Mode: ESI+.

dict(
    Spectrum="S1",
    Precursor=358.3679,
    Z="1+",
    peakList={70.0639: 4, 85.1005: (1, "C6H13+"), 88.0749: (15, "C4H10NO+"), 102.0908: (4, "C5H12NO+"), 106.0859: (12, "C4H12NO2+"), 296.3314: (1, "C20H42N+ (C2H6O2 lost)"), 314.3419: (1, "C20H44NO+ (C2H4O lost)"), 340.3579: (8, "C22H46NO+ (H2O lost)"), 358.3678: (100, "C22H48NO2+ (precursor)")}
)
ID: Level 3: related to the [M+H]+ ion of Lauryldiethanolamine, CCCCCCCCCCCCN(CCO)CCO, with +C6H12 (+84.0939 Da). That gives C22H47NO2 ([M+H]+). The scaffold is a hypothesis. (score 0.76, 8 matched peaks). Elutes at 1091 s.

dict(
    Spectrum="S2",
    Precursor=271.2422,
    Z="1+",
    peakList={81.0689: (23, "C6H9+ (C14H22 lost)"), 91.0537: (13, "C7H7+ (C13H24 lost)"), 93.0691: (23, "C7H9+ (C13H22 lost)"), 95.0848: (31, "C7H11+ (C13H20 lost)"), 105.0694: (31, "C8H9+ (C12H22 lost)"), 107.0851: (32, "C8H11+ (C12H20 lost)"), 109.1010: (19, "C8H13+ (C12H18 lost)"), 117.0691: (4, "C9H9+ (C11H22 lost)"), 119.0852: (38, "C9H11+ (C11H20 lost)"), 121.1006: 25, 123.1164: (19, "C9H15+ (C11H16 lost)"), 131.0852: 15, 133.1009: 23, 135.1163: 19, 137.1323: (6, "C10H17+ (C10H14 lost)"), 143.0857: (6, "C11H11+ (C9H20 lost)"), 145.1008: 20, 147.1166: 30, 149.1322: (24, "C11H17+ (C9H14 lost)"), 157.1011: 6, 159.1166: 18, 161.1321: (15, "C12H17+ (C8H14 lost)"), 163.1476: (7, "C12H19+ (C8H12 lost)"), 171.1171: 6, 173.1322: 16, 175.1480: (21, "C13H19+ (C7H12 lost)"), 185.1324: 7, 187.1480: (11, "C14H19+ (C6H12 lost)"), 189.1636: (11, "C14H21+ (C6H10 lost)"), 199.1483: (5, "C15H19+ (C5H12 lost)"), 201.1633: (12, "C15H21+ (C5H10 lost)"), 213.1637: (10, "C16H21+ (C4H10 lost)"), 215.1792: (14, "C16H23+ (C4H8 lost)"), 229.1951: (5, "C17H25+ (C3H6 lost)"), 269.2261: 36, 271.2418: (100, "C20H31+ (precursor)")}
)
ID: The ion is C20H31+. Elutes at 1083 s.

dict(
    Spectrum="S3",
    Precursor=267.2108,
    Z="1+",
    peakList={81.0692: (18, "C6H9+ (C14H18 lost)"), 95.0850: (36, "C7H11+ (C13H16 lost)"), 109.1012: (23, "C8H13+ (C12H14 lost)"), 119.0857: (40, "C9H11+ (C11H16 lost)"), 123.1166: (20, "C9H15+ (C11H12 lost)"), 131.0850: 27, 143.0851: (36, "C11H11+ (C9H16 lost)"), 145.1013: 40, 155.0857: (20, "C12H11+ (C8H16 lost)"), 157.1015: 35, 159.1163: 29, 169.1013: 23, 171.1174: 32, 183.1167: 24, 185.1324: 44, 197.1329: 21, 199.1481: (27, "C15H19+ (C5H8 lost)"), 211.1482: 21, 213.1646: 43, 225.1646: 11, 267.2112: (100, "C20H27+ (precursor)")}
)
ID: The ion is C20H27+. Elutes at 1090 s.

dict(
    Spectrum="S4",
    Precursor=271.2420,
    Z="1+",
    peakList={79.0532: (4, "C6H7+ (C14H24 lost)"), 81.0690: (12, "C6H9+ (C14H22 lost)"), 91.0534: (5, "C7H7+ (C13H24 lost)"), 93.0693: (11, "C7H9+ (C13H22 lost)"), 95.0848: (13, "C7H11+ (C13H20 lost)"), 97.1006: (3, "C7H13+ (C13H18 lost)"), 105.0692: (12, "C8H9+ (C12H22 lost)"), 107.0850: (12, "C8H11+ (C12H20 lost)"), 109.1008: (11, "C8H13+ (C12H18 lost)"), 117.0697: (2, "C9H9+ (C11H22 lost)"), 119.0851: (13, "C9H11+ (C11H20 lost)"), 121.1007: 10, 123.1165: (14, "C9H15+ (C11H16 lost)"), 131.0852: 8, 133.1009: 12, 135.1166: 9, 137.1324: (2, "C10H17+ (C10H14 lost)"), 145.1009: 11, 147.1166: 16, 149.1323: (13, "C11H17+ (C9H14 lost)"), 157.1014: 2, 159.1168: 10, 161.1323: (7, "C12H17+ (C8H14 lost)"), 163.1481: (3, "C12H19+ (C8H12 lost)"), 173.1326: 7, 175.1481: (10, "C13H19+ (C7H12 lost)"), 185.1325: 2, 187.1481: (7, "C14H19+ (C6H12 lost)"), 189.1637: (12, "C14H21+ (C6H10 lost)"), 199.1486: 2, 201.1637: (11, "C15H21+ (C5H10 lost)"), 213.1642: 7, 215.1795: (8, "C16H23+ (C4H8 lost)"), 229.1949: (4, "C17H25+ (C3H6 lost)"), 269.2267: 10, 271.2420: (100, "C20H31+ (precursor)")}
)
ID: The ion is C20H31+. Elutes at 1050 s.

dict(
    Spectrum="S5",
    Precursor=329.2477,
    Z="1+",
    peakList={81.0691: 4, 105.0702: (8, "C8H9+"), 119.0852: (17, "C9H11+"), 121.1011: 7, 131.0854: 9, 145.1012: 16, 157.1009: 10, 159.1169: 6, 169.1006: 5, 173.1326: 16, 183.1171: 9, 185.1330: 10, 197.1322: 8, 199.1483: (11, "C15H19+ (C7H14O2 lost)"), 211.1486: 16, 213.1639: (14, "C16H21+ (C6H12O2 lost)"), 227.1791: (16, "C17H23+ (C5H10O2 lost)"), 267.2115: 24, 269.2266: (100, "C20H29+ (C2H4O2 lost)")}
)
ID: The ion is C22H33O2+. Elutes at 1053 s.

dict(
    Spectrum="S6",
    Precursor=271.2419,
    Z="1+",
    peakList={79.0534: (3, "C6H7+ (C14H24 lost)"), 81.0691: (11, "C6H9+ (C14H22 lost)"), 91.0536: (5, "C7H7+ (C13H24 lost)"), 93.0692: (10, "C7H9+ (C13H22 lost)"), 95.0849: (12, "C7H11+ (C13H20 lost)"), 97.1007: (3, "C7H13+ (C13H18 lost)"), 105.0695: (11, "C8H9+ (C12H22 lost)"), 107.0851: (11, "C8H11+ (C12H20 lost)"), 109.1008: (10, "C8H13+ (C12H18 lost)"), 117.0694: (2, "C9H9+ (C11H22 lost)"), 119.0852: (12, "C9H11+ (C11H20 lost)"), 121.1008: 9, 123.1164: (13, "C9H15+ (C11H16 lost)"), 131.0852: 8, 133.1009: 11, 135.1167: 8, 137.1323: (2, "C10H17+ (C10H14 lost)"), 145.1011: 11, 147.1167: 15, 149.1324: (13, "C11H17+ (C9H14 lost)"), 159.1168: 9, 161.1323: (6, "C12H17+ (C8H14 lost)"), 163.1482: (3, "C12H19+ (C8H12 lost)"), 171.1167: 2, 173.1326: 6, 175.1483: (10, "C13H19+ (C7H12 lost)"), 185.1322: 2, 187.1483: (7, "C14H19+ (C6H12 lost)"), 189.1640: (12, "C14H21+ (C6H10 lost)"), 199.1484: (2, "C15H19+ (C5H12 lost)"), 201.1639: (11, "C15H21+ (C5H10 lost)"), 213.1640: (7, "C16H21+ (C4H10 lost)"), 215.1797: (8, "C16H23+ (C4H8 lost)"), 229.1948: (4, "C17H25+ (C3H6 lost)"), 269.2266: 10, 271.2423: (100, "C20H31+ (precursor)")}
)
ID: The ion is C20H31+. Elutes at 1051 s.

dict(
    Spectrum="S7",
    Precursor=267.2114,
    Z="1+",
    peakList={91.0535: (30, "C7H7+ (C13H20 lost)"), 95.0848: (46, "C7H11+ (C13H16 lost)"), 119.0854: (63, "C9H11+ (C11H16 lost)"), 129.0693: (20, "C10H9+ (C10H18 lost)"), 131.0854: 36, 143.0854: (36, "C11H11+ (C9H16 lost)"), 145.1014: 56, 155.0860: (21, "C12H11+ (C8H16 lost)"), 157.1011: 44, 159.1174: 41, 169.1011: 32, 171.1169: 46, 173.1331: 29, 183.1178: 32, 185.1330: 58, 187.1480: (21, "C14H19+ (C6H8 lost)"), 197.1320: 18, 199.1484: (39, "C15H19+ (C5H8 lost)"), 211.1484: 41, 213.1645: 57, 227.1789: (25, "C17H23+ (C3H4 lost)"), 267.2110: (100, "C20H27+ (precursor)")}
)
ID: The ion is C20H27+. Elutes at 1056 s.

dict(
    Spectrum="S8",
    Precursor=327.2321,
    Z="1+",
    peakList={81.0686: 4, 95.0853: (13, "C7H11+"), 109.1008: (8, "C8H13+"), 119.0859: (10, "C9H11+"), 131.0853: 16, 145.1014: 15, 155.0855: (7, "C12H11+ (C10H20O2 lost)"), 157.1015: 8, 169.1019: 14, 173.1327: 33, 183.1172: 14, 197.1325: 12, 209.1337: 12, 211.1484: 16, 225.1651: 16, 237.1640: (9, "C18H21+ (C4H10O2 lost)"), 267.2111: (100, "C20H27+ (C2H4O2 lost)"), 269.2267: (24, "C20H29+ (C2H2O2 lost)")}
)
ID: The ion is C22H31O2+. Elutes at 1061 s.

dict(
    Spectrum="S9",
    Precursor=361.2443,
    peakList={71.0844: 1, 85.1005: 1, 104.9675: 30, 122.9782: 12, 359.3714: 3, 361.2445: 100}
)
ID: No confident match or formula. Elutes at 1097 s.

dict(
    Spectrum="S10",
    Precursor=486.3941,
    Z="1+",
    peakList={72.0435: (7, "C3H6NO+"), 95.0847: (8, "C7H11+"), 107.0850: (8, "C8H11+"), 121.1010: 9, 133.1008: 8, 137.1325: (5, "C10H17+"), 147.1171: 8, 159.1172: 8, 173.1327: 5, 194.1552: 7, 208.1697: (7, "C13H22NO+"), 215.1799: 3, 440.3896: 18, 468.3842: (100, "C31H50NO2+ (H2O lost)"), 486.3939: (31, "C31H52NO3+ (precursor)")}
)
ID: The ion is C31H52NO3+. Elutes at 1089 s.

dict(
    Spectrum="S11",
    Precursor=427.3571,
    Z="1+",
    peakList={69.0694: (5, "C5H9+"), 81.0692: (11, "C6H9+"), 83.0850: (7, "C6H11+"), 95.0851: (18, "C7H11+"), 97.1005: (13, "C7H13+"), 109.1008: (16, "C8H13+"), 119.0855: (7, "C9H11+"), 121.1011: 10, 123.1167: (7, "C9H15+"), 133.1013: 10, 135.1166: 8, 137.1324: (4, "C10H17+"), 145.1013: 7, 147.1171: 8, 159.1165: 7, 161.1324: (6, "C12H17+"), 173.0956: (7, "C12H13O+"), 175.1116: (13, "C12H15O+"), 187.1485: (3, "C14H19+"), 201.1636: (3, "C15H21+"), 217.1586: (3, "C15H21O+"), 229.1596: 4, 269.1919: 3, 297.2199: (4, "C21H29O+ (C8H18O lost)"), 311.2366: (5, "C22H31O+ (C7H16O lost)"), 409.3470: (10, "C29H45O+ (H2O lost)"), 411.3250: (13, "C28H43O2+ (CH4 lost)"), 427.3566: (100, "C29H47O2+ (precursor)")}
)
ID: Ion C29H47O2+, likely [M+H]+ of C29H46O2; structure open. Likely class: Steroids and steroid derivatives. Elutes at 1094 s.

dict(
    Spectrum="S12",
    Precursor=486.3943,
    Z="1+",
    peakList={72.0434: (7, "C3H6NO+"), 95.0850: (8, "C7H11+"), 109.1010: (8, "C8H13+"), 121.1013: 10, 128.1065: (8, "C7H14NO+"), 135.1169: 9, 147.1171: 8, 159.1169: 8, 173.1329: 5, 187.1477: (4, "C14H19+"), 194.1543: (8, "C12H20NO+"), 208.1700: (9, "C13H22NO+"), 215.1437: 4, 222.1855: 3, 302.2489: 4, 440.3882: (17, "C30H50NO+ (CH2O2 lost)"), 468.3831: (100, "C31H50NO2+ (H2O lost)"), 486.3934: (35, "C31H52NO3+ (precursor)")}
)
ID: The ion is C31H52NO3+. Elutes at 1092 s.

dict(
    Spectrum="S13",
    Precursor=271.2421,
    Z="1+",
    peakList={79.0534: (8, "C6H7+ (C14H24 lost)"), 81.0693: (20, "C6H9+ (C14H22 lost)"), 91.0537: (14, "C7H7+ (C13H24 lost)"), 93.0694: (24, "C7H9+ (C13H22 lost)"), 95.0852: (31, "C7H11+ (C13H20 lost)"), 105.0695: (31, "C8H9+ (C12H22 lost)"), 107.0854: (32, "C8H11+ (C12H20 lost)"), 109.1010: (18, "C8H13+ (C12H18 lost)"), 117.0694: (4, "C9H9+ (C11H22 lost)"), 119.0854: (29, "C9H11+ (C11H20 lost)"), 121.1011: 20, 123.1169: (18, "C9H15+ (C11H16 lost)"), 131.0856: 13, 133.1014: 24, 135.1170: 19, 137.1326: (6, "C10H17+ (C10H14 lost)"), 143.0857: (4, "C11H11+ (C9H20 lost)"), 145.1013: 18, 147.1170: 31, 149.1327: (33, "C11H17+ (C9H14 lost)"), 157.1013: 4, 159.1172: 15, 161.1328: (13, "C12H17+ (C8H14 lost)"), 163.1488: 7, 171.1169: 5, 173.1329: 15, 175.1486: (27, "C13H19+ (C7H12 lost)"), 185.1333: 5, 187.1484: (12, "C14H19+ (C6H12 lost)"), 189.1643: 13, 201.1645: 12, 213.1646: 7, 215.1796: (12, "C16H23+ (C4H8 lost)"), 229.1954: (6, "C17H25+ (C3H6 lost)"), 269.2271: 27, 271.2426: (100, "C20H31+ (precursor)")}
)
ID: The ion is C20H31+. Elutes at 1080 s.

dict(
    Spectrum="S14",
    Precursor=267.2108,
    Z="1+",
    peakList={81.0691: (30, "C6H9+ (C14H18 lost)"), 95.0856: (37, "C7H11+ (C13H16 lost)"), 107.0854: (38, "C8H11+ (C12H16 lost)"), 119.0854: (87, "C9H11+ (C11H16 lost)"), 121.1011: 32, 129.0699: (13, "C10H9+ (C10H18 lost)"), 131.0856: 50, 143.0855: (45, "C11H11+ (C9H16 lost)"), 145.1014: 54, 155.0852: (18, "C12H11+ (C8H16 lost)"), 157.1013: 43, 171.1170: 46, 173.1332: 32, 183.1169: 26, 185.1325: 45, 199.1483: (29, "C15H19+ (C5H8 lost)"), 213.1643: 58, 267.2110: (100, "C20H27+ (precursor)")}
)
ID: The ion is C20H27+. Elutes at 1075 s.

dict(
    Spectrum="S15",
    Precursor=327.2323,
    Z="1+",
    peakList={81.0696: (5, "C6H9+"), 95.0851: (11, "C7H11+"), 109.1007: (8, "C8H13+"), 131.0853: 15, 145.1014: 14, 155.0852: (8, "C12H11+ (C10H20O2 lost)"), 169.1012: 14, 173.1329: 31, 183.1176: 15, 197.1332: 16, 209.1342: 14, 225.1647: 13, 237.1655: 8, 267.2112: (100, "C20H27+ (C2H4O2 lost)")}
)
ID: The ion is C22H31O2+. Elutes at 1089 s.

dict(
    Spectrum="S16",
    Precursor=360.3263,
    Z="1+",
    peakList={79.0533: 3, 105.0694: (100, "C8H9+"), 122.0960: (16, "C8H12N+"), 360.3258: (81, "C24H42NO+ (precursor)")}
)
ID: Ion C24H42NO+, likely [M+H]+ of C24H41NO; structure open. Likely class: Fatty Acyls. Elutes at 1085 s.
Candidates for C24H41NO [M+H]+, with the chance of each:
- C16 0 N-Acyl 2-phenylethylamine, CCCCCCCCCCCCCCCC(=O)NCCc1ccccc1: 30%
- none of these: 70%

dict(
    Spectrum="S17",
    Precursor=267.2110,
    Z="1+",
    peakList={81.0692: (24, "C6H9+ (C14H18 lost)"), 105.0692: (52, "C8H9+ (C12H18 lost)"), 109.1011: (27, "C8H13+ (C12H14 lost)"), 119.0850: (58, "C9H11+ (C11H16 lost)"), 123.1168: (27, "C9H15+ (C11H12 lost)"), 129.0696: (14, "C10H9+ (C10H18 lost)"), 131.0852: 39, 143.0853: (39, "C11H11+ (C9H16 lost)"), 145.1017: 42, 155.0850: (23, "C12H11+ (C8H16 lost)"), 157.1016: 41, 159.1168: 35, 169.1009: 33, 171.1170: 43, 183.1169: 22, 185.1326: 49, 197.1328: 25, 199.1483: (37, "C15H19+ (C5H8 lost)"), 201.1634: (9, "C15H21+ (C5H6 lost)"), 211.1487: 35, 213.1641: (55, "C16H21+ (C4H6 lost)"), 227.1787: (20, "C17H23+ (C3H4 lost)"), 267.2114: (100, "C20H27+ (precursor)")}
)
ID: The ion is C20H27+. Elutes at 1057 s.

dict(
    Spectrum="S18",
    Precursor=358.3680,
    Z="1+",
    peakList={70.0641: 5, 71.0844: (1, "C5H11+"), 85.1007: (1, "C6H13+"), 88.0752: 14, 102.0909: 4, 106.0859: 13, 122.0961: 2, 314.3424: 1, 340.3584: 8, 358.3686: (100, "C22H48NO2+ (precursor)")}
)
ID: The ion is C22H48NO2+. Elutes at 1089 s.

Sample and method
Organism: Dictyota pulchella
Acquired on: impact II
Preparation in this study: Organic extracts (MeOH; BuOH and EtOAc fractions of Dichothrix) analyzed by LC-MS/MS on a Bruker impact II.
Project: Sea Urchin Feeding studies
Repository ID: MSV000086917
